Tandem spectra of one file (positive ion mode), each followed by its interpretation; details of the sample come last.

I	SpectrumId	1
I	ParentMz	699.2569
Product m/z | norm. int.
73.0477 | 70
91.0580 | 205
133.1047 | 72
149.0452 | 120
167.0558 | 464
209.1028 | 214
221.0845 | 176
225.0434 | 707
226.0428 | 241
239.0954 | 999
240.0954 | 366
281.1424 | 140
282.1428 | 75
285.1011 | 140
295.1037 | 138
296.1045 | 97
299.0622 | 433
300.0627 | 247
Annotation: No annotation. tR 811 s. Energy setting: 27.5.

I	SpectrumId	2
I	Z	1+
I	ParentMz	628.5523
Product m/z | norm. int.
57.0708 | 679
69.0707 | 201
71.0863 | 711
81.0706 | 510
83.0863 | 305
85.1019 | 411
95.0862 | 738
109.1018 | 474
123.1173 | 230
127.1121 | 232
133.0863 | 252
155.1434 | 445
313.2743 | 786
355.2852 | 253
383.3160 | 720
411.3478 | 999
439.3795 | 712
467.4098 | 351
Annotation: triacylglycerol; TG 34:0; C37H70O6; [M+NH4]+. tR 813 s. Energy setting: 27.5.
Peak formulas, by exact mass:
- 57.0708 C4H9+
- 69.0707 C5H9+
- 71.0863 C5H11+
- 81.0706 C6H9+
- 83.0863 C6H11+
- 85.1019 C6H13+
- 95.0862 C7H11+
- 109.1018 C8H13+
- 127.1121 C8H15O+
- 155.1434 C10H19O+
- 313.2743 C19H37O3+
- 355.2852 C21H39O4+
- 411.3478 C25H47O4+
- 439.3795 C27H51O4+

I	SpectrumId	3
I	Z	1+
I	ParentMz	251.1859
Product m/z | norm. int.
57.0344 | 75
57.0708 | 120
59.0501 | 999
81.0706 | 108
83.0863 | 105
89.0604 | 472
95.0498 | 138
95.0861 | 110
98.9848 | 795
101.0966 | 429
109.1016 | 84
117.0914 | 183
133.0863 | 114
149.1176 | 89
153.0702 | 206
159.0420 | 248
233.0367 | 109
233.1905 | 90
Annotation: Ion C12H27O5+, likely [M+H]+ of C12H26O5; structure open. tR 813 s. Energy setting: 27.5.
Peak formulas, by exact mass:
- 57.0344 C3H5O+
- 57.0708 C4H9+
- 59.0501 C3H7O+
- 81.0706 C6H9+
- 83.0863 C6H11+
- 89.0604 C4H9O2+
- 95.0498 C6H7O+
- 95.0861 C7H11+
- 101.0966 C6H13O+
- 109.1016 C8H13+
- 117.0914 C6H13O2+
- 133.0863 C6H13O3+

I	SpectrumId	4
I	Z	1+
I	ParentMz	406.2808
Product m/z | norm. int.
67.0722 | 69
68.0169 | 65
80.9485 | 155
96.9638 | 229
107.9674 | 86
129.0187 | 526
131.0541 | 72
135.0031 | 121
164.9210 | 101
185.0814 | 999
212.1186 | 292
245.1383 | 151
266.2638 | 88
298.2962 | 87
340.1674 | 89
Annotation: Ion C20H40NO7+, likely [M+NH4]+ of C20H36O7; structure open. tR 814 s. Energy setting: 27.5.
Chance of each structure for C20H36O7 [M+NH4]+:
- CCCCCCOC(=O)C(O)(CC(=O)OCCCC)CC(=O)OCCCC: 0.20
- CCCCCCOC(=O)CC(O)(CC(=O)OCCCC)C(=O)OCCCC (in silico): 0.12
- something else: 0.68
Peak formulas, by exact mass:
- 129.0187 C5H5O4+
- 185.0814 C9H13O4+

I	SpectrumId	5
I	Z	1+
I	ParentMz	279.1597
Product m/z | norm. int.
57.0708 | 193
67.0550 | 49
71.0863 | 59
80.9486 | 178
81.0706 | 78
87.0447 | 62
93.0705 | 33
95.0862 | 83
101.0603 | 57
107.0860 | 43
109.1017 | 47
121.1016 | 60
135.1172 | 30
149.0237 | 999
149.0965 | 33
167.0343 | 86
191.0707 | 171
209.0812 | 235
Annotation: Ion C16H23O4+, likely [M+H]+ of C16H22O4; structure open. tR 814 s. Energy setting: 27.5.
Chance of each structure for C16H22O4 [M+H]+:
- 2-O-pentan-2-yl 1-O-propyl benzene-1,2-dicarboxylate, CCCOC(=O)c1ccccc1C(=O)OC(C)CCC: 0.06
- Dibutyl phthalate, CCCCOC(=O)c1ccccc1C(=O)OCCCC: 0.04
- Diisobutyl phthalate, CC(C)COC(=O)c1ccccc1C(=O)OCC(C)C: 0.03
- something else: 0.87
Peak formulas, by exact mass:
- 57.0708 C4H9+
- 67.0550 C5H7+
- 71.0863 C5H11+
- 81.0706 C6H9+
- 87.0447 C4H7O2+
- 95.0862 C7H11+
- 101.0603 C5H9O2+
- 107.0860 C8H11+
- 109.1017 C8H13+
- 149.0237 C8H5O3+
- 167.0343 C8H7O4+
- 191.0707 C11H11O3+ loss of C5H12O
- 209.0812 C11H13O4+ loss of C5H10

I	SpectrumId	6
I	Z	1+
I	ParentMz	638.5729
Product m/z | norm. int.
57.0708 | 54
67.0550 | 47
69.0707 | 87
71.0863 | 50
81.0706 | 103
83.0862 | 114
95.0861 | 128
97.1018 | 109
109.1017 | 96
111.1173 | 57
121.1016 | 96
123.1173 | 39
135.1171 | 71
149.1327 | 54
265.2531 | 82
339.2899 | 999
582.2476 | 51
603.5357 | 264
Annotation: Level 3: DG 18:1_18:1 | C39H72O5 | [M+NH4]+. tR 815 s. Energy setting: 27.5.
Peak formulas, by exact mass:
- 57.0708 C4H9+
- 67.0550 C5H7+
- 69.0707 C5H9+
- 71.0863 C5H11+
- 81.0706 C6H9+
- 83.0862 C6H11+
- 95.0861 C7H11+
- 97.1018 C7H13+
- 109.1017 C8H13+
- 111.1173 C8H15+
- 265.2531 C18H33O+
- 339.2899 C21H39O3+
- 603.5357 C39H71O4+ loss of H2O + NH3

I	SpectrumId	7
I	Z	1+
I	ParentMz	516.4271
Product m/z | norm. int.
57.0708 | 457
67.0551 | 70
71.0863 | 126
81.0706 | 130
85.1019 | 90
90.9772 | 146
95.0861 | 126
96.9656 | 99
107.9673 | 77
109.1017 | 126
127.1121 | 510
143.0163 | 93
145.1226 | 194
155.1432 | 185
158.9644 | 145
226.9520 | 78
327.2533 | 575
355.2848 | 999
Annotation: Ion C29H58NO6+, likely [M+NH4]+ of C29H54O6; structure open. Likely class: Glycerolipids. tR 816 s. Energy setting: 27.5.
Peak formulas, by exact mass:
- 57.0708 C4H9+
- 67.0551 C5H7+
- 71.0863 C5H11+
- 81.0706 C6H9+
- 85.1019 C6H13+
- 95.0861 C7H11+
- 109.1017 C8H13+
- 127.1121 C8H15O+
- 145.1226 C8H17O2+
- 155.1432 C10H19O+
- 355.2848 C21H39O4+

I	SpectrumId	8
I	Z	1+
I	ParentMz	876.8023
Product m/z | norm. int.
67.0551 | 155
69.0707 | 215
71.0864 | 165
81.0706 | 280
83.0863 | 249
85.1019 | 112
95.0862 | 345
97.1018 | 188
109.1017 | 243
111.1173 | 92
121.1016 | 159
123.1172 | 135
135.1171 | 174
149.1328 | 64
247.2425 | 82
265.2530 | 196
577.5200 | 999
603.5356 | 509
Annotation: [M+NH4]+ of TG 52:2, C55H102O6 (rule-based lipid annotation). tR 816 s. Energy setting: 27.5.
Peak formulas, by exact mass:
- 67.0551 C5H7+
- 69.0707 C5H9+
- 71.0864 C5H11+
- 81.0706 C6H9+
- 83.0863 C6H11+
- 85.1019 C6H13+
- 95.0862 C7H11+
- 97.1018 C7H13+
- 109.1017 C8H13+
- 111.1173 C8H15+
- 247.2425 C18H31+
- 265.2530 C18H33O+
- 577.5200 C37H69O4+
- 603.5356 C39H71O4+

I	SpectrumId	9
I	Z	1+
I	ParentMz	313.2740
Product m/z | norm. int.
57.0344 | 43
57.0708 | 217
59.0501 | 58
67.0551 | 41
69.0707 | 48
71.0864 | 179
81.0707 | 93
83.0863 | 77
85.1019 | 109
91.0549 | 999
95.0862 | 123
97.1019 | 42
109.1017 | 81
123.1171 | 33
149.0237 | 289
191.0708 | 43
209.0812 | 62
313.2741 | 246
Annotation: Ion formula C19H37O3+; adduct and structure open. Possibly formed in the source. tR 816 s. Energy setting: 27.5.
Peak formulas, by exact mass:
- 57.0344 C3H5O+
- 57.0708 C4H9+
- 59.0501 C3H7O+
- 67.0551 C5H7+
- 69.0707 C5H9+
- 71.0864 C5H11+
- 81.0707 C6H9+
- 83.0863 C6H11+
- 85.1019 C6H13+
- 91.0549 C7H7+
- 95.0862 C7H11+
- 97.1019 C7H13+
- 109.1017 C8H13+
- 313.2741 C19H37O3+ precursor

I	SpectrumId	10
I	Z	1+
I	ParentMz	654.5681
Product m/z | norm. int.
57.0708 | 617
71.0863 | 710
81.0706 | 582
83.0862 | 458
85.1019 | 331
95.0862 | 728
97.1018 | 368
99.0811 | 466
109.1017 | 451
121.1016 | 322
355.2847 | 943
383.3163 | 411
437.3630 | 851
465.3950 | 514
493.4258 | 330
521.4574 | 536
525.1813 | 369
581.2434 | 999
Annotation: [M+NH4]+ of TG 36:1, C39H72O6 (rule-based lipid annotation). tR 818 s. Energy setting: 27.5.
Peak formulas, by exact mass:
- 57.0708 C4H9+
- 71.0863 C5H11+
- 81.0706 C6H9+
- 83.0862 C6H11+
- 85.1019 C6H13+
- 95.0862 C7H11+
- 97.1018 C7H13+
- 99.0811 C6H11O+
- 109.1017 C8H13+
- 355.2847 C21H39O4+
- 383.3163 C23H43O4+
- 465.3950 C29H53O4+
- 493.4258 C31H57O4+
- 521.4574 C33H61O4+

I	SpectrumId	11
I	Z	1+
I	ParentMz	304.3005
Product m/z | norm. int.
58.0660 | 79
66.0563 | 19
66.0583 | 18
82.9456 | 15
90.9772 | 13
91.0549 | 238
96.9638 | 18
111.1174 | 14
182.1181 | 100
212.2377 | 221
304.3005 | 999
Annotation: [M]+ of C21H38N: Benzododecinium, CCCCCCCCCCCC[N+](C)(C)Cc1ccccc1, or an isomer much like it. tR 818 s. Energy setting: 27.5.
Chance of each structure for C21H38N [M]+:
- Benzododecinium, CCCCCCCCCCCC[N+](C)(C)Cc1ccccc1: 0.99
- something else: 0.01
Peak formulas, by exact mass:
- 58.0660 C3H8N+
- 91.0549 C7H7+
- 111.1174 C8H15+
- 212.2377 C14H30N+ loss of C7H8
- 304.3005 C21H38N+ precursor

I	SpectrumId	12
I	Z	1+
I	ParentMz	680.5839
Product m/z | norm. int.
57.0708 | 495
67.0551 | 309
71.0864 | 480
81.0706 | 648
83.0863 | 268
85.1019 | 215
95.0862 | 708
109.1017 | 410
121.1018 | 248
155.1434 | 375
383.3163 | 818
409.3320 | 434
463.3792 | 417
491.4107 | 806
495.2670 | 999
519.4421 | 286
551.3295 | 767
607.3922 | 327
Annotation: [M+NH4]+ of TG 38:2, C41H74O6 (rule-based lipid annotation). tR 819 s. Energy setting: 27.5.
Peak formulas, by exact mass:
- 57.0708 C4H9+
- 67.0551 C5H7+
- 71.0864 C5H11+
- 81.0706 C6H9+
- 83.0863 C6H11+
- 85.1019 C6H13+
- 95.0862 C7H11+
- 109.1017 C8H13+
- 155.1434 C10H19O+
- 383.3163 C23H43O4+
- 409.3320 C25H45O4+
- 463.3792 C29H51O4+
- 491.4107 C31H55O4+
- 519.4421 C33H59O4+

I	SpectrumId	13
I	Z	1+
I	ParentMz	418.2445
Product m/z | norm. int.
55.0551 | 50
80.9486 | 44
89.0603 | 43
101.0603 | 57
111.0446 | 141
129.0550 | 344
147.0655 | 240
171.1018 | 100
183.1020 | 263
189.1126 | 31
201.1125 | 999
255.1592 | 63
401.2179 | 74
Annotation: Ion formula C20H36NO8+; adduct and structure open. tR 819 s. Energy setting: 27.5.
Peak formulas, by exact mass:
- 55.0551 C4H7+
- 89.0603 C4H9O2+
- 101.0603 C5H9O2+
- 111.0446 C6H7O2+
- 129.0550 C6H9O3+
- 147.0655 C6H11O4+
- 171.1018 C9H15O3+
- 183.1020 C10H15O3+
- 201.1125 C10H17O4+
- 401.2179 C20H33O8+ loss of NH3

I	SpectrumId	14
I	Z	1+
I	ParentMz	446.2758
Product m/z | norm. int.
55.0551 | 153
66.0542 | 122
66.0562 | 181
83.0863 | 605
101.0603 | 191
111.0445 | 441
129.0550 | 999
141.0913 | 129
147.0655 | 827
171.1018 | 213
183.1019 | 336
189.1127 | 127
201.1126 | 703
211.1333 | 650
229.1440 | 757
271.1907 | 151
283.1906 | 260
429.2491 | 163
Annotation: Ion C22H40NO8+, likely [M+NH4]+ of C22H36O8; structure open. tR 819 s. Energy setting: 27.5.
Chance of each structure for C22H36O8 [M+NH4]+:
- O=C1CCCCC(=O)OCCCCOC(=O)CCCCC(=O)OCCCCCCO1 (in silico): 0.09
- CC1(C)COC(=O)CCCCC(=O)OCC(C)(C)COC(=O)CCCCC(=O)OC1: 0.04
- O=C1CCCCCCC(=O)OCCCCOC(=O)CCCCC(=O)OCCCCO1 (in silico): 0.03
- something else: 0.84
Peak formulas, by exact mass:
- 55.0551 C4H7+
- 83.0863 C6H11+
- 101.0603 C5H9O2+
- 111.0445 C6H7O2+
- 129.0550 C6H9O3+
- 141.0913 C8H13O2+
- 147.0655 C6H11O4+
- 171.1018 C9H15O3+
- 183.1019 C10H15O3+
- 189.1127 C9H17O4+
- 201.1126 C10H17O4+
- 211.1333 C12H19O3+
- 229.1440 C12H21O4+
- 429.2491 C22H37O8+ loss of NH3

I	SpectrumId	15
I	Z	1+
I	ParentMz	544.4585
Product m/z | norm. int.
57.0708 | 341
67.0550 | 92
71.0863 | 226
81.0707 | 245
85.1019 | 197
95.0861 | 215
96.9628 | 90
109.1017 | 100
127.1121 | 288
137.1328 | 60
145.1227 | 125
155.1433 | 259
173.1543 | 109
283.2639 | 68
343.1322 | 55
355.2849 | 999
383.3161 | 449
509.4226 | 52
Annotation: Ion C31H62NO6+, likely [M+NH4]+ of C31H58O6; structure open. Likely class: Glycerolipids. tR 820 s. Energy setting: 27.5.
Peak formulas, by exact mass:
- 57.0708 C4H9+
- 67.0550 C5H7+
- 71.0863 C5H11+
- 81.0707 C6H9+
- 85.1019 C6H13+
- 95.0861 C7H11+
- 109.1017 C8H13+
- 127.1121 C8H15O+
- 137.1328 C10H17+
- 145.1227 C8H17O2+
- 155.1433 C10H19O+
- 173.1543 C10H21O2+
- 283.2639 C18H35O2+
- 355.2849 C21H39O4+
- 383.3161 C23H43O4+
- 509.4226 C31H57O5+ loss of H2O + NH3

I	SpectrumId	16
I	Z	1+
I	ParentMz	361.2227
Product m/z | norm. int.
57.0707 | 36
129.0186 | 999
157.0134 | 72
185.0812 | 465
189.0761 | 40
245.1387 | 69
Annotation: Tributyl citrate, C18H32O7, [M+H]+, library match (level 2). SMILES CCCCOC(=O)CC(O)(CC(=O)OCCCC)C(=O)OCCCC. tR 821 s. Energy setting: 27.5.
Peak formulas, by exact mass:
- 57.0707 C4H9+ from *CCCC
- 129.0186 C5H5O4+
- 157.0134 C6H5O5+
- 185.0812 C9H13O4+

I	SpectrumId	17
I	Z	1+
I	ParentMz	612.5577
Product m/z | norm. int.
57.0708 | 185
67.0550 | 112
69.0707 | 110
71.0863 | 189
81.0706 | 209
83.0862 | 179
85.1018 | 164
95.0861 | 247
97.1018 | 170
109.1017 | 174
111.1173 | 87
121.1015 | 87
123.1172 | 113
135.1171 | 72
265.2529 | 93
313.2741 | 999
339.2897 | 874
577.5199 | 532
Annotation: [M+NH4]+ of DG 16:0_18:1, C37H70O5 (rule-based lipid annotation). tR 821 s. Energy setting: 27.5.
Peak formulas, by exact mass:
- 57.0708 C4H9+
- 67.0550 C5H7+
- 69.0707 C5H9+
- 71.0863 C5H11+
- 81.0706 C6H9+
- 83.0862 C6H11+
- 85.1018 C6H13+
- 95.0861 C7H11+
- 97.1018 C7H13+
- 109.1017 C8H13+
- 111.1173 C8H15+
- 265.2529 C18H33O+
- 577.5199 C37H69O4+ loss of H2O + NH3

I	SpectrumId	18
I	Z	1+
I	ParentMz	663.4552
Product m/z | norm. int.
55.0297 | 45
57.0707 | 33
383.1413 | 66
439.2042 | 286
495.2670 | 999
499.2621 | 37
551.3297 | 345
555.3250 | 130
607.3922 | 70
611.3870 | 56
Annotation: C42H63O4P, seen as [M+H]+. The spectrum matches Tris(2,4-di-tert-butylphenyl)phosphate, CC(C)(C)c1ccc(OP(=O)(Oc2ccc(C(C)(C)C)cc2C(C)(C)C)Oc2ccc(C(C)(C)C)cc2C(C)(C)C)c(C(C)(C)C)c1 (MSI level 2). tR 821 s. Energy setting: 27.5.
Peak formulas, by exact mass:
- 383.1413 C22H24O4P+
- 439.2042 C26H32O4P+
- 495.2670 C30H40O4P+
- 551.3297 C34H48O4P+
- 607.3922 C38H56O4P+ loss of C4H8

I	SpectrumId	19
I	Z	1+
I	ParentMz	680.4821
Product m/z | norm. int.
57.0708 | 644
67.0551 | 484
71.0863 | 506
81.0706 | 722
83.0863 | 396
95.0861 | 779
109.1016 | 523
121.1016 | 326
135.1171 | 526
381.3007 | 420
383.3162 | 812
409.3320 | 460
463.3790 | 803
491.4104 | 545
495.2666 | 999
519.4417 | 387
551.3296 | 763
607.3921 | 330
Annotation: Ion formula C42H67NO4P+; adduct and structure open. Another ion of the same compound would help confirm this. tR 822 s. Energy setting: 27.5.
Peak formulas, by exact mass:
- 57.0708 C4H9+
- 67.0551 C5H7+
- 71.0863 C5H11+
- 81.0706 C6H9+
- 83.0863 C6H11+
- 95.0861 C7H11+
- 109.1016 C8H13+
- 495.2666 C30H40O4P+
- 551.3296 C34H48O4P+
- 607.3921 C38H56O4P+ loss of C4H11N

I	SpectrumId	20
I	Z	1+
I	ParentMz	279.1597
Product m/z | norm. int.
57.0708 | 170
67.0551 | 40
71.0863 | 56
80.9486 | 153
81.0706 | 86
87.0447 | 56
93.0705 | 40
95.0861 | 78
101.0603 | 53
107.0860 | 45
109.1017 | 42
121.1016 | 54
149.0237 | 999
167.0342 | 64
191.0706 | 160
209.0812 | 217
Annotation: Ion C16H23O4+, likely [M+H]+ of C16H22O4; structure open. tR 824 s. Energy setting: 27.5.
Chance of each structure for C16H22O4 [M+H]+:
- 2-O-pentan-2-yl 1-O-propyl benzene-1,2-dicarboxylate, CCCOC(=O)c1ccccc1C(=O)OC(C)CCC: 0.06
- Dibutyl phthalate, CCCCOC(=O)c1ccccc1C(=O)OCCCC: 0.04
- Diisobutyl phthalate, CC(C)COC(=O)c1ccccc1C(=O)OCC(C)C: 0.03
- something else: 0.87
Peak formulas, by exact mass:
- 57.0708 C4H9+
- 71.0863 C5H11+
- 81.0706 C6H9+
- 87.0447 C4H7O2+
- 93.0705 C7H9+
- 95.0861 C7H11+
- 101.0603 C5H9O2+
- 107.0860 C8H11+
- 109.1017 C8H13+
- 149.0237 C8H5O3+
- 167.0342 C8H7O4+
- 191.0706 C11H11O3+ loss of C5H12O
- 209.0812 C11H13O4+ loss of C5H10

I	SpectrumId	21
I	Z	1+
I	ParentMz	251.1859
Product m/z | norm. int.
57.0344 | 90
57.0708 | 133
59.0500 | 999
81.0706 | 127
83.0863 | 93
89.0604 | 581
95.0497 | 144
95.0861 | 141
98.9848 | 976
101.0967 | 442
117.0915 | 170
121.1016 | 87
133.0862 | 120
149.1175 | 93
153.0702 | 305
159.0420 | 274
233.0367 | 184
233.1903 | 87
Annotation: Ion C12H27O5+, likely [M+H]+ of C12H26O5; structure open. tR 824 s. Energy setting: 27.5.
Peak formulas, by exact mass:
- 57.0344 C3H5O+
- 57.0708 C4H9+
- 59.0500 C3H7O+
- 81.0706 C6H9+
- 83.0863 C6H11+
- 89.0604 C4H9O2+
- 95.0497 C6H7O+
- 95.0861 C7H11+
- 101.0967 C6H13O+
- 117.0915 C6H13O2+
- 133.0862 C6H13O3+

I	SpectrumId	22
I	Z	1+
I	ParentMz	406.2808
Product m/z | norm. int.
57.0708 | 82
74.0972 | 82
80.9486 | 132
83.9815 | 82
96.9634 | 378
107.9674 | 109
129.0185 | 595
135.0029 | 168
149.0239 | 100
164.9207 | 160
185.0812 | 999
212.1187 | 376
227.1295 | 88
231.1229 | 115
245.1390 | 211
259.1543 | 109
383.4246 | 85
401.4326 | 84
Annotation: Ion C20H40NO7+, likely [M+NH4]+ of C20H36O7; structure open. tR 825 s. Energy setting: 27.5.
Chance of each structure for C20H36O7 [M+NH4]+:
- CCCCCCOC(=O)C(O)(CC(=O)OCCCC)CC(=O)OCCCC: 0.20
- CCCCCCOC(=O)CC(O)(CC(=O)OCCCC)C(=O)OCCCC (in silico): 0.12
- something else: 0.68
Peak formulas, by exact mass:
- 57.0708 C4H9+
- 129.0185 C5H5O4+
- 149.0239 C8H5O3+
- 185.0812 C9H13O4+
- 231.1229 C11H19O5+
- 245.1390 C12H21O5+
- 259.1543 C13H23O5+

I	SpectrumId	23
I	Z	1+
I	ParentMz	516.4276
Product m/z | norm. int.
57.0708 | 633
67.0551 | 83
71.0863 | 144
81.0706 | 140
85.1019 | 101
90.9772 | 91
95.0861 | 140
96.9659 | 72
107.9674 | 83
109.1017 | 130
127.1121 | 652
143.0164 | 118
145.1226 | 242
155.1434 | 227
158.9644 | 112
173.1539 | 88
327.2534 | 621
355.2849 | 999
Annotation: Ion C29H58NO6+, likely [M+NH4]+ of C29H54O6; structure open. tR 826 s. Energy setting: 27.5.
Peak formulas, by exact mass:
- 57.0708 C4H9+
- 67.0551 C5H7+
- 71.0863 C5H11+
- 81.0706 C6H9+
- 85.1019 C6H13+
- 95.0861 C7H11+
- 109.1017 C8H13+
- 127.1121 C8H15O+
- 145.1226 C8H17O2+
- 155.1434 C10H19O+
- 173.1539 C10H21O2+
- 327.2534 C19H35O4+
- 355.2849 C21H39O4+

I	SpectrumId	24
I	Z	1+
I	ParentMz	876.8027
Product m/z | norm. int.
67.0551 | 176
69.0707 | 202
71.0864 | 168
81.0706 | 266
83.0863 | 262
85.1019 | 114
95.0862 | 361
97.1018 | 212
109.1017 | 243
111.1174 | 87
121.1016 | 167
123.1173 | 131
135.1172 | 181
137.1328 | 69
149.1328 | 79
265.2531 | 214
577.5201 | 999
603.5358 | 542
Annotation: Level 3: TG 52:2 | C55H102O6 | [M+NH4]+. tR 826 s. Energy setting: 27.5.
Peak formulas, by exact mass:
- 67.0551 C5H7+
- 69.0707 C5H9+
- 71.0864 C5H11+
- 81.0706 C6H9+
- 83.0863 C6H11+
- 85.1019 C6H13+
- 95.0862 C7H11+
- 97.1018 C7H13+
- 109.1017 C8H13+
- 111.1174 C8H15+
- 137.1328 C10H17+
- 265.2531 C18H33O+
- 577.5201 C37H69O4+
- 603.5358 C39H71O4+

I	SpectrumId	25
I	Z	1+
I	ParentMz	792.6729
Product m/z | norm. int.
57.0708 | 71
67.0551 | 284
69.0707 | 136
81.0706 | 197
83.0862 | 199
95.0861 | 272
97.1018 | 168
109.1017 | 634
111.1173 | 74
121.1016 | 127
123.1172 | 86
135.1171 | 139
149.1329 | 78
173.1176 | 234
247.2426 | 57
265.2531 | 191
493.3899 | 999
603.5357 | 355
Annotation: Best ion formula, uncertain: C48H90NO7+. tR 827 s. Energy setting: 27.5.
Peak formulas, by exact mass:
- 57.0708 C4H9+
- 67.0551 C5H7+
- 69.0707 C5H9+
- 81.0706 C6H9+
- 83.0862 C6H11+
- 95.0861 C7H11+
- 97.1018 C7H13+
- 109.1017 C8H13+
- 111.1173 C8H15+
- 173.1176 C9H17O3+
- 247.2426 C18H31+
- 265.2531 C18H33O+
- 493.3899 C30H53O5+
- 603.5357 C39H71O4+

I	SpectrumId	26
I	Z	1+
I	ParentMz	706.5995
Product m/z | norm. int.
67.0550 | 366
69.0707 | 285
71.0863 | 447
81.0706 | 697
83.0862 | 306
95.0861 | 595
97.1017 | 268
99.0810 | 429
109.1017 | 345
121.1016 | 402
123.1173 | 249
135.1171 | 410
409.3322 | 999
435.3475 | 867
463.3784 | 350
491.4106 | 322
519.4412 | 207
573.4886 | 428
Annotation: triacylglycerol; TG 40:3; C43H76O6; [M+NH4]+. tR 829 s. Energy setting: 27.5.
Peak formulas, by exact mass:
- 67.0550 C5H7+
- 69.0707 C5H9+
- 71.0863 C5H11+
- 81.0706 C6H9+
- 83.0862 C6H11+
- 95.0861 C7H11+
- 97.1017 C7H13+
- 99.0810 C6H11O+
- 109.1017 C8H13+
- 409.3322 C25H45O4+
- 435.3475 C27H47O4+
- 491.4106 C31H55O4+
- 573.4886 C37H65O4+

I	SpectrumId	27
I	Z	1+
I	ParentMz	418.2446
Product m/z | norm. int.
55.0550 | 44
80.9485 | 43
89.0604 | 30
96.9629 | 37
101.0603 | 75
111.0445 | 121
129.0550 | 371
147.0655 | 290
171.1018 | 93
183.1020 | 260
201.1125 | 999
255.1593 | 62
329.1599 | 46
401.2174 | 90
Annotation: Ion formula C20H36NO8+; adduct and structure open. tR 830 s. Energy setting: 27.5.
Peak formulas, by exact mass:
- 55.0550 C4H7+
- 101.0603 C5H9O2+
- 111.0445 C6H7O2+
- 129.0550 C6H9O3+
- 147.0655 C6H11O4+
- 171.1018 C9H15O3+
- 183.1020 C10H15O3+
- 201.1125 C10H17O4+

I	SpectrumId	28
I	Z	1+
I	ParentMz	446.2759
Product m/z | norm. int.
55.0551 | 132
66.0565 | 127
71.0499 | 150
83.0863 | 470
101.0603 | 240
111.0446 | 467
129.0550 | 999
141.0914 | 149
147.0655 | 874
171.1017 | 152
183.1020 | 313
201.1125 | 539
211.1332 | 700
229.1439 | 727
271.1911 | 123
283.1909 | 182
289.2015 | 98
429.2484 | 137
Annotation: Ion C22H40NO8+, likely [M+NH4]+ of C22H36O8; structure open. tR 830 s. Energy setting: 27.5.
Chance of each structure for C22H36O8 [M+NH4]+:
- O=C1CCCCC(=O)OCCCCOC(=O)CCCCC(=O)OCCCCCCO1 (in silico): 0.09
- CC1(C)COC(=O)CCCCC(=O)OCC(C)(C)COC(=O)CCCCC(=O)OC1: 0.04
- O=C1CCCCCCC(=O)OCCCCOC(=O)CCCCC(=O)OCCCCO1 (in silico): 0.03
- something else: 0.84
Peak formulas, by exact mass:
- 55.0551 C4H7+
- 71.0499 C4H7O+
- 83.0863 C6H11+
- 101.0603 C5H9O2+
- 111.0446 C6H7O2+
- 129.0550 C6H9O3+
- 141.0914 C8H13O2+
- 147.0655 C6H11O4+
- 171.1017 C9H15O3+
- 183.1020 C10H15O3+
- 201.1125 C10H17O4+
- 211.1332 C12H19O3+
- 229.1439 C12H21O4+
- 271.1911 C15H27O4+
- 283.1909 C16H27O4+
- 289.2015 C15H29O5+

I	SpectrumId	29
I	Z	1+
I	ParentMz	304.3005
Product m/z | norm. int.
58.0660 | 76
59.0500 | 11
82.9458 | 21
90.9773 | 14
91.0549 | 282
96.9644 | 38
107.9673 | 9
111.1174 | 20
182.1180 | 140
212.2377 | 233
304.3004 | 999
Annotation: [M]+ of C21H38N: Benzododecinium, CCCCCCCCCCCC[N+](C)(C)Cc1ccccc1, or an isomer much like it. tR 830 s. Energy setting: 27.5.
Chance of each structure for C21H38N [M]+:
- Benzododecinium, CCCCCCCCCCCC[N+](C)(C)Cc1ccccc1: 0.99
- something else: 0.01
Peak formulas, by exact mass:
- 58.0660 C3H8N+
- 91.0549 C7H7+
- 111.1174 C8H15+
- 212.2377 C14H30N+ loss of C7H8
- 304.3004 C21H38N+ precursor

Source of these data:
Organism or sample type: Homo sapiens
MS platform: Thermo Q Exactive Orbitrap
Preparation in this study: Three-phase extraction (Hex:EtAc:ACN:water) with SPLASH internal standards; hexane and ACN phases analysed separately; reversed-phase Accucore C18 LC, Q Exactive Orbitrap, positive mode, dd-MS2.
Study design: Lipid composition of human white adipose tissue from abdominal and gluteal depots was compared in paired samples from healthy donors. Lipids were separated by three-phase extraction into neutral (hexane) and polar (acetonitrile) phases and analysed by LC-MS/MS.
Sample: material: adipose tissue; extract: hexane phase (neutral lipids); clinical group: healthy; chromatography: Reversed phase; Thermo Accucore C18 (150 x 2.1mm,2.6um)
Project: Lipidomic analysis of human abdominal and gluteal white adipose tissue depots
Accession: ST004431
